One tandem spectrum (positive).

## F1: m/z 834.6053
184.0721[100] <C5H15NO4P+>|373.2709[24] <C24H37O3+>|264.2653[19]|197.0694[17]|138.0738[16]|604.2303[16]|184.1139[16]|666.1182[16]|217.0783[15]|540.9258[15]|180.9065[15]|185.1149[15]|391.2812[15] <C24H39O4+>|339.8852[14]
Call: Lipid: PC 40:6 (C48H84NO8P, [M+H]+). It comes off at 5.1 min.

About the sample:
Species named by the depositors: Pseudomonas aeruginosa group
Mass spectrometer: maXis
Study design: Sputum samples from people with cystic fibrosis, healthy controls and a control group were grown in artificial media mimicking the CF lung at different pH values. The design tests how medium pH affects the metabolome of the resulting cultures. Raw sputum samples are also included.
Setting: pH 5.5
Material: sputum culture in artificial CF medium
Title: WinCF pH Experiments
Accession: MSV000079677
